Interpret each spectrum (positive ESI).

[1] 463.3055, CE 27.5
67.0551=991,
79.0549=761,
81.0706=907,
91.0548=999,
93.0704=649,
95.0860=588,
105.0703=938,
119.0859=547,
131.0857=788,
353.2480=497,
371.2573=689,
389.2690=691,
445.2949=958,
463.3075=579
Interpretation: Ion formula C27H43O6+; adduct and structure open.
Assigned peaks: 463.3075: C27H43O6+ (precursor); 445.2949: C27H41O5+ (loss of H2O); 389.2690: C24H37O4+ (loss of C3H6O2); 353.2480: C24H33O2+; 131.0857: C10H11+; 119.0859: C9H11+; 105.0703: C8H9+; 95.0860: C7H11+; 93.0704: C7H9+; 91.0548: C7H7+; 81.0706: C6H9+; 79.0549: C6H7+; 67.0551: C5H7+

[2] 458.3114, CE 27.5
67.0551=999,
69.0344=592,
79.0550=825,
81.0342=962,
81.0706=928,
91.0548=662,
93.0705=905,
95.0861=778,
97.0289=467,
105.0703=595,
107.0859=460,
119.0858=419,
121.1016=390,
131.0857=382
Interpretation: C24H44NO7+; most likely C24H40O7 as [M+NH4]+. No structure assigned.
Assigned peaks: 131.0857: C10H11+; 121.1016: C9H13+; 119.0858: C9H11+; 107.0859: C8H11+; 105.0703: C8H9+; 97.0289: C5H5O2+; 95.0861: C7H11+; 93.0705: C7H9+; 91.0548: C7H7+; 81.0706: C6H9+; 81.0342: C5H5O+; 79.0550: C6H7+; 69.0344: C4H5O+; 67.0551: C5H7+

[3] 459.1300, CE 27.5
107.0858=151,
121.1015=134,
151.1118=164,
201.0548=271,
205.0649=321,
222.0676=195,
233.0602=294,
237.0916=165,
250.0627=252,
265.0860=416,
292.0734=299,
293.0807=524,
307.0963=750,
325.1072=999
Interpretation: C23H23O10+; most likely C23H22O10 as [M+H]+. No structure assigned.
Assigned peaks: 325.1072: C19H17O5+; 307.0963: C19H15O4+; 293.0807: C18H13O4+; 292.0734: C18H12O4+•; 265.0860: C17H13O3+; 250.0627: C16H10O3+•; 237.0916: C16H13O2+; 233.0602: C16H9O2+; 222.0676: C15H10O2+•; 205.0649: C15H9O+; 201.0548: C12H9O3+; 151.1118: C10H15O+; 121.1015: C9H13+; 107.0858: C8H11+

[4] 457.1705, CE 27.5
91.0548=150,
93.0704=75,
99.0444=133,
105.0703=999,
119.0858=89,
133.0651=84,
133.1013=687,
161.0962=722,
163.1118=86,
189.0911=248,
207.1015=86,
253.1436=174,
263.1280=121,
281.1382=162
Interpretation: Ion formula C21H29O11+; adduct and structure open.
Assigned peaks: 281.1382: C15H21O5+; 263.1280: C15H19O4+; 253.1436: C14H21O4+; 207.1015: C12H15O3+; 189.0911: C12H13O2+; 163.1118: C11H15O+; 161.0962: C11H13O+; 133.1013: C10H13+; 133.0651: C9H9O+; 119.0858: C9H11+; 105.0703: C8H9+; 99.0444: C5H7O2+; 93.0704: C7H9+; 91.0548: C7H7+

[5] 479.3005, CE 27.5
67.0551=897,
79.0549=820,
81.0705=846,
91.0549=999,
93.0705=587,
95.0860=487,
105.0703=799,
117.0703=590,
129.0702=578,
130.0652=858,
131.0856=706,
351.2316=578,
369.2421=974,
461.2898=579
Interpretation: Ion formula C27H43O7+; adduct and structure open.
Assigned peaks: 461.2898: C27H41O6+ (loss of H2O); 131.0856: C10H11+; 129.0702: C10H9+; 117.0703: C9H9+; 105.0703: C8H9+; 95.0860: C7H11+; 93.0705: C7H9+; 91.0549: C7H7+; 81.0705: C6H9+; 79.0549: C6H7+; 67.0551: C5H7+

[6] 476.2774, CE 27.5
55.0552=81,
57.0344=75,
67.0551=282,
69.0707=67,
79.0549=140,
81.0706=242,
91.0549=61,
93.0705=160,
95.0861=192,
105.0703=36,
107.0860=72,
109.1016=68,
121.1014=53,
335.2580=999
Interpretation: Level 3: LPE 18:3 | C23H42NO7P | [M+H]+.
Assigned peaks: 335.2580: C21H35O3+; 121.1014: C9H13+; 109.1016: C8H13+; 107.0860: C8H11+; 95.0861: C7H11+; 93.0705: C7H9+; 91.0549: C7H7+; 81.0706: C6H9+; 79.0549: C6H7+; 69.0707: C5H9+; 67.0551: C5H7+; 57.0344: C3H5O+; 55.0552: C4H7+

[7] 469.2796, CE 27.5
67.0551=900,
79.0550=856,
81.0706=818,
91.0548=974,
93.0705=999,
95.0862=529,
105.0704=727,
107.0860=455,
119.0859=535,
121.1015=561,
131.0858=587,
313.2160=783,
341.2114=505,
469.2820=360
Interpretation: Ion formula C25H41O8+; adduct and structure open.
Assigned peaks: 469.2820: C25H41O8+ (precursor); 341.2114: C22H29O3+; 131.0858: C10H11+; 121.1015: C9H13+; 119.0859: C9H11+; 107.0860: C8H11+; 105.0704: C8H9+; 95.0862: C7H11+; 93.0705: C7H9+; 91.0548: C7H7+; 81.0706: C6H9+; 79.0550: C6H7+; 67.0551: C5H7+

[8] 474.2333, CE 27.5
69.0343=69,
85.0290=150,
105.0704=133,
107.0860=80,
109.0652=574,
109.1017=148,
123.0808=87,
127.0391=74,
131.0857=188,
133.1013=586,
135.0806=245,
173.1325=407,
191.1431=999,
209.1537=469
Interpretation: C22H36NO10+; most likely C22H32O10 as [M+NH4]+. No structure assigned.
Assigned peaks: 209.1537: C13H21O2+; 191.1431: C13H19O+; 173.1325: C13H17+; 135.0806: C9H11O+; 133.1013: C10H13+; 131.0857: C10H11+; 127.0391: C6H7O3+; 123.0808: C8H11O+; 109.1017: C8H13+; 109.0652: C7H9O+; 107.0860: C8H11+; 105.0704: C8H9+; 85.0290: C4H5O2+; 69.0343: C4H5O+

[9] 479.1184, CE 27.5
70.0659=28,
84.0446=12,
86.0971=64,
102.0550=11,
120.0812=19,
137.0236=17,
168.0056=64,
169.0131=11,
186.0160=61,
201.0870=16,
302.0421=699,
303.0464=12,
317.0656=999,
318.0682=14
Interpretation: Ion formula C22H23O12+; adduct and structure open.
Assigned peaks: 317.0656: C16H13O7+; 302.0421: C15H10O7+•

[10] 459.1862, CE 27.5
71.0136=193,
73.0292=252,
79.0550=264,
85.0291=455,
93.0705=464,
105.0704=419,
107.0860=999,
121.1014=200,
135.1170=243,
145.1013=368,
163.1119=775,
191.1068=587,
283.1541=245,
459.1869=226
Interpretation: Best ion formula, uncertain: C21H31O11+.
Assigned peaks: 459.1869: C21H31O11+ (precursor); 283.1541: C15H23O5+; 191.1068: C12H15O2+; 163.1119: C11H15O+; 145.1013: C11H13+; 135.1170: C10H15+; 121.1014: C9H13+; 107.0860: C8H11+; 105.0704: C8H9+; 93.0705: C7H9+; 85.0291: C4H5O2+; 79.0550: C6H7+; 73.0292: C3H5O2+; 71.0136: C3H3O2+

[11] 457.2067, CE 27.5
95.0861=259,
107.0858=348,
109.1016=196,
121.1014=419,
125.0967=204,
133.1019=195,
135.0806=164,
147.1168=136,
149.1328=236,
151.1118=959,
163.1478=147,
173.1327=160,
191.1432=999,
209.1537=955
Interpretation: Ion formula C22H33O10+; adduct and structure open.
Assigned peaks: 209.1537: C13H21O2+; 191.1432: C13H19O+; 173.1327: C13H17+; 163.1478: C12H19+; 151.1118: C10H15O+; 149.1328: C11H17+; 147.1168: C11H15+; 135.0806: C9H11O+; 133.1019: C10H13+; 125.0967: C8H13O+; 121.1014: C9H13+; 109.1016: C8H13+; 107.0858: C8H11+; 95.0861: C7H11+

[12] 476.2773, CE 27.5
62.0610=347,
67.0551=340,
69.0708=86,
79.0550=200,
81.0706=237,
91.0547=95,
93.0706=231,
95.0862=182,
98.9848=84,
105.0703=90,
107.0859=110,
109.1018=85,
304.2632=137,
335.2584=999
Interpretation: LPE 18:3, C23H42NO7P, [M+H]+; lysophosphatidylethanolamine by its class-specific fragments.
Assigned peaks: 335.2584: C21H35O3+; 109.1018: C8H13+; 107.0859: C8H11+; 105.0703: C8H9+; 98.9848: H4O4P+; 95.0862: C7H11+; 93.0706: C7H9+; 91.0547: C7H7+; 81.0706: C6H9+; 79.0550: C6H7+; 69.0708: C5H9+; 67.0551: C5H7+; 62.0610: C2H8NO+

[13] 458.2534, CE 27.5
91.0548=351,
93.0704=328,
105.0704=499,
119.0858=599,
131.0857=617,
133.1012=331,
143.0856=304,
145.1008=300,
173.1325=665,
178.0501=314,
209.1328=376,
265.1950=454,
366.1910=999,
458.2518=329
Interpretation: Best ion formula, uncertain: C26H36NO6+.
Assigned peaks: 458.2518: C26H36NO6+ (precursor); 366.1910: C19H28NO6+ (loss of C7H8); 265.1950: C20H25+; 209.1328: C16H17+; 178.0501: C9H8NO3+; 173.1325: C13H17+; 145.1008: C11H13+; 143.0856: C11H11+; 133.1012: C10H13+; 131.0857: C10H11+; 119.0858: C9H11+; 105.0704: C8H9+; 93.0704: C7H9+; 91.0548: C7H7+

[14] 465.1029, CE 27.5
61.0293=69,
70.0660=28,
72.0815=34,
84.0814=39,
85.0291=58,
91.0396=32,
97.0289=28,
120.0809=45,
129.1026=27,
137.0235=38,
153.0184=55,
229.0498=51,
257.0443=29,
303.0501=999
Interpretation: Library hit: Hyperoside; C21H20O12; [M+H]+; c1(O)cc(O)c2c(=O)c(OC3OC(CO)C(O)C(O)C3O)c(-c3ccc(O)c(O)c3)oc2c1. Could also be Isoquercitroside (O=c1c(OC2OC(C(O)CO)C(O)C2O)c(-c2ccc(O)c(O)c2)oc2cc(O)cc(O)c12).
Assigned peaks: 303.0501: C15H11O7+; 257.0443: C14H9O5+; 229.0498: C13H9O4+; 153.0184: C7H5O4+; 137.0235: C7H5O3+; 97.0289: C5H5O2+; 91.0396: C3H7O3+; 85.0291: C4H5O2+; 61.0293: C2H5O2+

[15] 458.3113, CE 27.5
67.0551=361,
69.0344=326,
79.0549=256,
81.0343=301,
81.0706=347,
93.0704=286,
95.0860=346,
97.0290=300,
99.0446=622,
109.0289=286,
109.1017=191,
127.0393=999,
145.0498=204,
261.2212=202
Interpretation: C24H44NO7+; most likely C24H40O7 as [M+NH4]+. No structure assigned.
Assigned peaks: 261.2212: C18H29O+; 145.0498: C6H9O4+; 127.0393: C6H7O3+; 109.1017: C8H13+; 109.0289: C6H5O2+; 99.0446: C5H7O2+; 97.0290: C5H5O2+; 95.0860: C7H11+; 93.0704: C7H9+; 81.0706: C6H9+; 81.0343: C5H5O+; 79.0549: C6H7+; 69.0344: C4H5O+; 67.0551: C5H7+

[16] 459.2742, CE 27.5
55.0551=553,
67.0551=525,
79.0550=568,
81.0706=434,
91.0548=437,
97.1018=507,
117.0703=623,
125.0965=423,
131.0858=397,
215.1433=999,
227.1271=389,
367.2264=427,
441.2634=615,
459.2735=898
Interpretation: Ion formula C27H39O6+; adduct and structure open.
Assigned peaks: 459.2735: C27H39O6+ (precursor); 441.2634: C27H37O5+ (loss of H2O); 215.1433: C15H19O+; 131.0858: C10H11+; 125.0965: C8H13O+; 117.0703: C9H9+; 97.1018: C7H13+; 91.0548: C7H7+; 81.0706: C6H9+; 79.0550: C6H7+; 67.0551: C5H7+; 55.0551: C4H7+

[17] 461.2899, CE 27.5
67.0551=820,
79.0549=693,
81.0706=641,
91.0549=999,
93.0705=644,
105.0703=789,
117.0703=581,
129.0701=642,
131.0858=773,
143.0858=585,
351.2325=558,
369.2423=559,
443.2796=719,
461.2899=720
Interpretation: Ion formula C27H41O6+; adduct and structure open.
Assigned peaks: 461.2899: C27H41O6+ (precursor); 443.2796: C27H39O5+ (loss of H2O); 369.2423: C24H33O3+ (loss of C3H8O3); 351.2325: C24H31O2+; 143.0858: C11H11+; 131.0858: C10H11+; 129.0701: C10H9+; 117.0703: C9H9+; 105.0703: C8H9+; 93.0705: C7H9+; 91.0549: C7H7+; 81.0706: C6H9+; 79.0549: C6H7+; 67.0551: C5H7+

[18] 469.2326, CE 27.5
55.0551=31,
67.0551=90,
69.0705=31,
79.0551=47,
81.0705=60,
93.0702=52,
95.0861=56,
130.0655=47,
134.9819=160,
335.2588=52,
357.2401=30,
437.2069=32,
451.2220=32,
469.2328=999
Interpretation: C22H39NaO7P+; most likely C22H39O7P as [M+Na]+. No structure assigned.
Assigned peaks: 469.2328: C22H39NaO7P+ (precursor); 451.2220: C22H37NaO6P+ (loss of H2O); 437.2069: C21H35NaO6P+ (loss of CH4O); 335.2588: C21H35O3+; 134.9819: CH5NaO4P+; 95.0861: C7H11+; 93.0702: C7H9+; 81.0705: C6H9+; 79.0551: C6H7+; 69.0705: C5H9+; 67.0551: C5H7+; 55.0551: C4H7+

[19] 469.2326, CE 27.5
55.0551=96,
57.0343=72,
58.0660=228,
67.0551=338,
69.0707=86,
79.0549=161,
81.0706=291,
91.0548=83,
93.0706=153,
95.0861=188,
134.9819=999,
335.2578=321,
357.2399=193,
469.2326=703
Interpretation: C22H39NaO7P+; most likely C22H39O7P as [M+Na]+. No structure assigned.
Assigned peaks: 469.2326: C22H39NaO7P+ (precursor); 134.9819: CH5NaO4P+; 95.0861: C7H11+; 93.0706: C7H9+; 91.0548: C7H7+; 81.0706: C6H9+; 79.0549: C6H7+; 69.0707: C5H9+; 67.0551: C5H7+; 57.0343: C3H5O+; 55.0551: C4H7+

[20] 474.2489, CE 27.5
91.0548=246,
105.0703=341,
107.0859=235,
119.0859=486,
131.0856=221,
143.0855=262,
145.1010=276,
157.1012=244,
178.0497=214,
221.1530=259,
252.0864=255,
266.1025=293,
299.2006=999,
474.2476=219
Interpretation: Ion formula C26H36NO7+; adduct and structure open.
Assigned peaks: 474.2476: C26H36NO7+ (precursor); 299.2006: C20H27O2+; 266.1025: C13H16NO5+; 252.0864: C12H14NO5+; 178.0497: C9H8NO3+; 157.1012: C12H13+; 145.1010: C11H13+; 143.0855: C11H11+; 131.0856: C10H11+; 119.0859: C9H11+; 107.0859: C8H11+; 105.0703: C8H9+; 91.0548: C7H7+

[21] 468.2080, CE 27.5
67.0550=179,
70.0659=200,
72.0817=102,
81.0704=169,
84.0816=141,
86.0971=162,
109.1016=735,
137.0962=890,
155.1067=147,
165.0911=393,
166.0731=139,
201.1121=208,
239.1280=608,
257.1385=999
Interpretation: C19H34NO12+; most likely C19H30O12 as [M+NH4]+. No structure assigned. Likely class: Fatty Acyls.
Assigned peaks: 257.1385: C13H21O5+; 239.1280: C13H19O4+; 201.1121: C10H17O4+; 165.0911: C10H13O2+; 155.1067: C9H15O2+; 137.0962: C9H13O+; 109.1016: C8H13+; 81.0704: C6H9+; 67.0550: C5H7+

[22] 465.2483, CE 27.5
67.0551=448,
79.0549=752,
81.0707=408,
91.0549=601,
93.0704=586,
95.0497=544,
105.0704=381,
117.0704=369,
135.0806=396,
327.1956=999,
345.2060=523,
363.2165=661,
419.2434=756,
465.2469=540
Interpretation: Ion formula C25H37O8+; adduct and structure open.
Assigned peaks: 465.2469: C25H37O8+ (precursor); 419.2434: C24H35O6+ (loss of CH2O2); 363.2165: C21H31O5+; 345.2060: C21H29O4+; 327.1956: C21H27O3+; 135.0806: C9H11O+; 117.0704: C9H9+; 105.0704: C8H9+; 95.0497: C6H7O+; 93.0704: C7H9+; 91.0549: C7H7+; 81.0707: C6H9+; 79.0549: C6H7+; 67.0551: C5H7+

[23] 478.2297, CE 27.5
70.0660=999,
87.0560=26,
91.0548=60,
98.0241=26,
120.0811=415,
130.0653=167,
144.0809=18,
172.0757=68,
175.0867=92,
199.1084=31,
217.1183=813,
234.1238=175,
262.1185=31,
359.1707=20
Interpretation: Ion formula C22H32N5O7+; adduct and structure open. Likely class: Polypeptides.
Assigned peaks: 234.1238: C12H16N3O2+; 217.1183: C9H17N2O4+; 175.0867: C10H11N2O+; 172.0757: C11H10NO+; 130.0653: C9H8N+; 120.0811: C8H10N+; 91.0548: C7H7+; 70.0660: C4H8N+

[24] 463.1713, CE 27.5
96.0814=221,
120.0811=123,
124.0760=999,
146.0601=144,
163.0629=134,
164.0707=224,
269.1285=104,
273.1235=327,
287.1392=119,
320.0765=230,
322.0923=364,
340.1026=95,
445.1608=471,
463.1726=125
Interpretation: Best ion formula, uncertain: C22H27N2O9+.
Assigned peaks: 463.1726: C22H27N2O9+ (precursor); 445.1608: C22H25N2O8+ (loss of H2O); 340.1026: C15H18NO8+; 322.0923: C15H16NO7+; 320.0765: C15H14NO7+; 287.1392: C16H19N2O3+; 273.1235: C15H17N2O3+; 269.1285: C16H17N2O2+; 164.0707: C9H10NO2+; 163.0629: C9H9NO2+•; 146.0601: C9H8NO+; 124.0760: C7H10NO+; 120.0811: C8H10N+; 96.0814: C6H10N+

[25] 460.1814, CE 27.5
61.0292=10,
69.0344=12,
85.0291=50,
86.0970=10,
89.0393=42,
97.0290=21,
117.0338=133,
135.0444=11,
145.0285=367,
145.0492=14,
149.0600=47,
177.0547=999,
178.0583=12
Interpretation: C20H30NO11+; most likely C20H26O11 as [M+NH4]+. No structure assigned.
Assigned peaks: 177.0547: C10H9O3+; 149.0600: C9H9O2+; 145.0285: C9H5O2+; 117.0338: C8H5O+; 89.0393: C7H5+; 85.0291: C4H5O2+

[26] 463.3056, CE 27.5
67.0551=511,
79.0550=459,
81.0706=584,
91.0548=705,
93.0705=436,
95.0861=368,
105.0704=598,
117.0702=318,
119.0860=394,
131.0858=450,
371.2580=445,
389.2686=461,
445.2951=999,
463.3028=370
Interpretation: Ion formula C27H43O6+; adduct and structure open.
Assigned peaks: 463.3028: C27H43O6+ (precursor); 445.2951: C27H41O5+ (loss of H2O); 389.2686: C24H37O4+ (loss of C3H6O2); 371.2580: C24H35O3+ (loss of C3H8O3); 131.0858: C10H11+; 119.0860: C9H11+; 117.0702: C9H9+; 105.0704: C8H9+; 95.0861: C7H11+; 93.0705: C7H9+; 91.0548: C7H7+; 81.0706: C6H9+; 79.0550: C6H7+; 67.0551: C5H7+

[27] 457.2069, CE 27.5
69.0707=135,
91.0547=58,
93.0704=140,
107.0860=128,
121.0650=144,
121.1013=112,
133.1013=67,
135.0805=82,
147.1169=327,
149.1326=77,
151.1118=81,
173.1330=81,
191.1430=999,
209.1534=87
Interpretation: Ion formula C22H33O10+; adduct and structure open.
Assigned peaks: 209.1534: C13H21O2+; 191.1430: C13H19O+; 173.1330: C13H17+; 151.1118: C10H15O+; 149.1326: C11H17+; 147.1169: C11H15+; 135.0805: C9H11O+; 133.1013: C10H13+; 121.1013: C9H13+; 121.0650: C8H9O+; 107.0860: C8H11+; 93.0704: C7H9+; 91.0547: C7H7+; 69.0707: C5H9+

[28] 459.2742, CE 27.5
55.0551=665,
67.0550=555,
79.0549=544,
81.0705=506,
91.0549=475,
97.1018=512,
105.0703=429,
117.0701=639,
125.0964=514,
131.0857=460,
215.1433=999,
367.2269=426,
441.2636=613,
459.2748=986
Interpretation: Ion formula C27H39O6+; adduct and structure open.
Assigned peaks: 459.2748: C27H39O6+ (precursor); 441.2636: C27H37O5+ (loss of H2O); 367.2269: C24H31O3+ (loss of C3H8O3); 215.1433: C15H19O+; 131.0857: C10H11+; 125.0964: C8H13O+; 117.0701: C9H9+; 105.0703: C8H9+; 97.1018: C7H13+; 91.0549: C7H7+; 81.0705: C6H9+; 79.0549: C6H7+; 67.0550: C5H7+; 55.0551: C4H7+

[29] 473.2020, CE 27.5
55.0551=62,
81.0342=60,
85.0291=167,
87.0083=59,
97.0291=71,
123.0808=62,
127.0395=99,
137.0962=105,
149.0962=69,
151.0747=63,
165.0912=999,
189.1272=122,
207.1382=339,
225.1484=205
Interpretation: Ion formula C22H33O11+; adduct and structure open.
Assigned peaks: 225.1484: C13H21O3+; 207.1382: C13H19O2+; 189.1272: C13H17O+; 165.0912: C10H13O2+; 149.0962: C10H13O+; 137.0962: C9H13O+; 127.0395: C6H7O3+; 123.0808: C8H11O+; 97.0291: C5H5O2+; 87.0083: C3H3O3+; 85.0291: C4H5O2+; 81.0342: C5H5O+; 55.0551: C4H7+

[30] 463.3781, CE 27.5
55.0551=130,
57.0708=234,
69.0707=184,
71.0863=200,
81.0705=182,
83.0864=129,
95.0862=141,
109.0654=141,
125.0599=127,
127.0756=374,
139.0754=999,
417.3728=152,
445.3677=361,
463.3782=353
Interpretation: Ion formula C29H51O4+; adduct and structure open.
Assigned peaks: 463.3782: C29H51O4+ (precursor); 445.3677: C29H49O3+ (loss of H2O); 417.3728: C28H49O2+ (loss of CH2O2); 139.0754: C8H11O2+; 127.0756: C7H11O2+; 125.0599: C7H9O2+; 109.0654: C7H9O+; 95.0862: C7H11+; 83.0864: C6H11+; 81.0705: C6H9+; 71.0863: C5H11+; 69.0707: C5H9+; 57.0708: C4H9+; 55.0551: C4H7+

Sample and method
Source given for the study: Raphanus sativus
Mass spectrometer: Q Exactive
Project: Reference metabolome of Raphanus sativus, several tissues, redundant spectra removed
